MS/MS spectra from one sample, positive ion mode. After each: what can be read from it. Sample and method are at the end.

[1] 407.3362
89.0597 999
133.0860 431
71.0858 289 C5H11+
57.0704 248 C4H9+
85.1012 168 C6H13+
177.1123 45
249.1202 40
78.9278 39
299.1385 38
66.9598 34
53.0615 31
Assignment: [M+H]+ of C22H46O6. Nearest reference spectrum Laureth-5, CCCCCCCCCCCCOCCOCCOCCOCCOCCO; the fit is partial, so an isomer is as likely. Chain isomers are possible. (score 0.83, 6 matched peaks). RT = 7.1 min

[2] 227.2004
227.2004 999 precursor
57.0702 105 C4H9+ loss of C10H18O2
95.0856 84 C7H11+ loss of C7H16O2
71.0859 76 C5H11+ loss of C9H16O2
169.7876 50
90.9771 44
97.1014 43 C7H13+ loss of C7H14O2
64.0958 42
Assignment: The ion is C14H27O2+. Estimated probability 1.00. RT = 5.7 min

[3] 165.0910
93.0699 999 C7H9+ loss of C3H4O2
142.9669 919
121.0648 757 C8H9O+ loss of C2H4O
124.0868 529
91.0541 474 C7H7+ loss of C3H6O2
148.0862 402
165.0908 348 precursor
107.0603 240
109.1013 231 C8H13+ loss of C2O2
103.0539 225 C8H7+ loss of C2H6O2
83.0604 216
95.0857 129 C7H11+ loss of C3H2O2
147.0805 124 C10H11O+ loss of H2O
137.0597 106 C8H9O2+ loss of C2H4
Assignment: The ion is C10H13O2+. Estimated probability 1.00. RT = 4.4 min

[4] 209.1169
121.0647 999 C8H9O+ loss of C4H8O2
93.0700 519 C7H9+ loss of C5H8O3
149.0597 176 C9H9O2+ loss of C3H8O
186.9655 110
191.1433 100
84.9599 99
107.0853 88 C8H11+ loss of C4H6O3
95.0855 87 C7H11+ loss of C5H6O3
91.0540 83 C7H7+ loss of C5H10O3
149.0960 75 C10H13O+ loss of C2H4O2
177.0550 71
135.0804 67 C9H11O+ loss of C3H6O2
53.0391 65 C4H5+ loss of C8H12O3
149.1329 64
Assignment: The ion is C12H17O3+. Estimated probability 1.00. RT = 4.5 min

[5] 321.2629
89.0597 999
71.0858 484 C5H11+
133.0857 387
85.1011 356 C6H13+
195.1228 311 C8H19O5+ loss of C9H18
57.0703 240 C4H9+
95.0856 62 C7H11+
274.8522 62
69.0699 52 C5H9+
Assignment: C17H37O5+; most likely C17H36O5 as [M+H]+. No structure assigned. Estimated probability 0.99. RT = 5.8 min.
Ranked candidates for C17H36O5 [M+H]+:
- 2-[2-[2-(2-nonoxyethoxy)ethoxy]ethoxy]ethanol, CCCCCCCCCOCCOCCOCCOCCO (0.30)
- 2-[2-[2-[2-(7-methyloctoxy)ethoxy]ethoxy]ethoxy]ethanol, CC(C)CCCCCCOCCOCCOCCOCCO (0.04)
- none of these (0.66)

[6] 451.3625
89.0597 999
71.0858 271 C5H11+
133.0858 261
57.0703 256 C4H9+
85.1015 126 C6H13+
286.9877 72
91.9111 71
224.2362 67
261.3153 66
410.2487 66
179.1271 64 C8H19O4+
60.9092 55
Assignment: C24H51O7+; most likely C24H50O7 as [M+H]+. No structure assigned. Estimated probability 0.96. RT = 7.1 min.
Ranked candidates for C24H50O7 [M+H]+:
- Hexaethylene glycol monododecyl ether, CCCCCCCCCCCCOCCOCCOCCOCCOCCOCCO (0.53)
- none of these (0.47)

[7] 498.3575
107.0492 999 C7H7O+
163.1117 635 C11H15O+
247.1695 420 C16H23O2+
285.1484 393 C18H21O3+
219.1749 295 C15H23O+
191.1066 239 C12H15O2+
229.0866 161 C14H13O3+
341.2116 130 C22H29O3+ loss of C9H19NO
369.2063 80 C23H29O4+ loss of C8H19N
57.0704 73 C4H9+
146.1409 68
Assignment: The ion is C31H48NO4+. Estimated probability 0.98. RT = 8.9 min

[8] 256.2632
256.2632 999 precursor
88.0757 122 C4H10NO+ loss of C12H24
102.0912 44 C5H12NO+ loss of C11H22
80.9480 30
140.0681 29
186.9881 27
171.2001 25
57.0703 25 C4H9+ loss of C12H25NO
103.9461 24
250.9367 24
Assignment: C16H34NO+; most likely C16H33NO as [M+H]+. No structure assigned. Estimated probability 0.95. RT = 7.6 min.
Ranked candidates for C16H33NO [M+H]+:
- 4-Dodecylmorpholine, CCCCCCCCCCCCN1CCOCC1 (0.49)
- Palmitamide, CCCCCCCCCCCCCCCC(N)=O (0.14)
- none of these (0.37)

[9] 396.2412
120.9954 999 C3H5O3S+
102.9848 215 C3H3O2S+
193.0161 199 C6H9O5S+
57.0703 89 C4H9+
73.0285 75 C3H5O2+
211.0270 41 C6H11O6S+ loss of C12H27N
71.0858 26
55.0182 26
85.1011 25
174.9674 24
172.9007 23
114.1286 20
82.9344 19
65.9287 18
Assignment: C18H38NO6S+; most likely C18H34O6S as [M+NH4]+. No structure assigned. Estimated probability 0.96. RT = 7.0 min.
Ranked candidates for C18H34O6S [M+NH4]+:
- CCCCCCCCCCCCOC(=O)CCS(=O)(=O)CCC(=O)O (in silico) (0.17)
- none of these (0.83)

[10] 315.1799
121.0648 999 C8H9O+ loss of C8H18O5
89.0598 569 C4H9O2+
165.0910 235 C10H13O2+ loss of C6H14O4
93.0700 214 C7H9+
133.0861 192 C6H13O3+ loss of C10H14O3
91.0542 69 C7H7+
315.1798 28 precursor
147.0805 24
209.1171 20
265.2571 17
87.0443 17
287.1492 16
73.0289 16
53.0392 16
Assignment: The ion is C16H27O6+. Class: Phenol ethers. Estimated probability 1.00. RT = 3.8 min

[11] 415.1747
107.0491 999 C7H7O+
83.0493 331 C5H7O+
415.1783 175 precursor
119.0856 57 C9H11+
159.0809 41 C11H11O+
80.9481 36
108.0519 34
91.9108 27
143.0486 26
331.8124 25
Assignment: Tentative composition C23H27O7+. This ion alone may not settle the call. Estimated probability 0.60. RT = 8.0 min

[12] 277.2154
277.2159 999 precursor
93.0699 634 C7H9+ loss of C11H20O2
107.0855 455 C8H11+ loss of C10H18O2
81.0698 356 C6H9+ loss of C12H20O2
135.1167 353 C10H15+ loss of C8H14O2
95.0855 313 C7H11+ loss of C11H18O2
121.1011 304 C9H13+ loss of C9H16O2
79.0543 257 C6H7+ loss of C12H22O2
119.0855 243 C9H11+ loss of C9H18O2
149.1323 205 C11H17+ loss of C7H12O2
259.2050 201 C18H27O+ loss of H2O
105.0700 177 C8H9+ loss of C10H20O2
69.0700 153 C5H9+
147.1168 110 C11H15+ loss of C7H14O2
Assignment: C18H30O3, seen as [M+H-H2O]+: FA 18:3;O. Only the carbons, unsaturation and extra oxygens of the chain are known. RT = 5.7 min

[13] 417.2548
361.1925 999 C21H30O3P+ loss of C4H8
305.1295 632 C17H22O3P+ loss of C8H16
249.0674 571 C13H14O3P+ loss of C12H24
362.1970 96
57.0702 85 C4H9+
306.1313 61
341.0649 57
181.8636 45
Assignment: C25H38O3P+; most likely C25H37O3P as [M+H]+. No structure assigned. Class: Benzene and substituted derivatives. Estimated probability 0.91. RT = 9.1 min.
Ranked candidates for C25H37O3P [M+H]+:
- CC(C)(C)c1ccc(OP(C)(=O)Oc2ccc(C(C)(C)C)cc2C(C)(C)C)cc1 (in silico) (0.08)
- Cc1ccc(OP(O)Oc2ccc(C(C)(C)C)cc2C(C)(C)C)c(C(C)(C)C)c1 (0.05)
- Cc1cc(C(C)(C)C)ccc1OP(O)Oc1ccc(C(C)(C)C)cc1C(C)(C)C (0.04)
- none of these (0.83)

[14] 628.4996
89.0597 999 C4H9O2+
133.0860 495 C6H13O3+
57.0703 121 C4H9+
71.0858 117 C5H11+
85.1013 110 C6H13+
177.1127 91 C8H17O4+
73.0652 77 C4H9O+
106.1416 60
Assignment: C32H70NO10+; most likely C32H66O10 as [M+NH4]+. No structure assigned. Estimated probability 0.96. RT = 7.8 min.
Ranked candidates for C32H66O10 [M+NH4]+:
- CCCCCCCCCCCCCCOCCOCCOCCOCCOCCOCCOCCOCCOCCO (0.50)
- none of these (0.50)

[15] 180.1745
180.1746 999 precursor
81.0700 151 C6H9+ loss of C6H13N
56.9652 140
174.9852 133
95.0855 132 C7H11+ loss of C5H11N
140.0682 128
121.1011 74 C9H13+ loss of C3H9N
116.0021 73
96.0809 69 C6H10N+ loss of C6H12
163.1483 67 C12H19+ loss of NH3
97.9917 65
107.0856 61 C8H11+ loss of C4H11N
135.1171 60 C10H15+ loss of C2H7N
135.0804 57
Assignment: The ion is C12H22N+. Possibly formed in the source. Estimated probability 1.00. RT = 4.3 min

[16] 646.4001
215.1280 999 C11H19O4+
89.0597 458 C4H9O2+
133.0856 201 C6H13O3+
259.1535 85 C13H23O5+
87.0443 85 C4H7O2+
581.5877 67
602.5421 65
362.1922 64
83.0492 63 C5H7O+
439.3011 63
639.8411 62
69.0834 48
Assignment: C29H60NO14+; most likely C29H56O14 as [M+NH4]+. No structure assigned. Estimated probability 0.93. RT = 4.1 min.
Ranked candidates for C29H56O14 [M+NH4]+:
- O=C(O)CCCCCCCC(=O)OCCOCCOCCOCCOCCOCCOCCOCCOCCOCCO (in silico) (0.16)
- none of these (0.84)

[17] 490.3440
347.1765 999 C20H28O3P+ loss of C9H21N
291.1130 595
403.2390 427 C24H36O3P+ loss of C5H13N
235.0523 386 C12H12O3P+
459.3024 226 C28H44O3P+ loss of CH5N
57.0705 146 C4H9+
270.7421 67
241.2955 61
439.5183 60
348.1827 58
113.1481 54
93.9521 53
51.9201 43
Assignment: The ion is C29H49NO3P+. This ion alone may not settle the call. Estimated probability 0.92. RT = 9.1 min

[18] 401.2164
201.1119 999 C10H17O4+
129.0546 954 C6H9O3+
111.0440 797 C6H7O2+
147.0653 461 C6H11O4+
183.1014 427 C10H15O3+
101.0597 381 C5H9O2+
55.0547 299 C4H7+
83.0493 83 C5H7O+
202.1152 64
393.9421 48
197.9904 48
Assignment: The ion is C20H33O8+. Estimated probability 1.00. RT = 5.4 min

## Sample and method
Organism or sample type: Homo sapiens
Mass spectrometer: Q Exactive
Preparation in this study: Saliva dried, resuspended in 80% methanol-20% water, diluted 5x, injected in 50% MeOH; C18 reverse-phase UHPLC, Thermo Q Exactive, positive ESI, data-dependent MS/MS.
Extract: 80% methanol
Material: saliva
Time: 10:00 h
Project: SEED - Saliva Dataset
MassIVE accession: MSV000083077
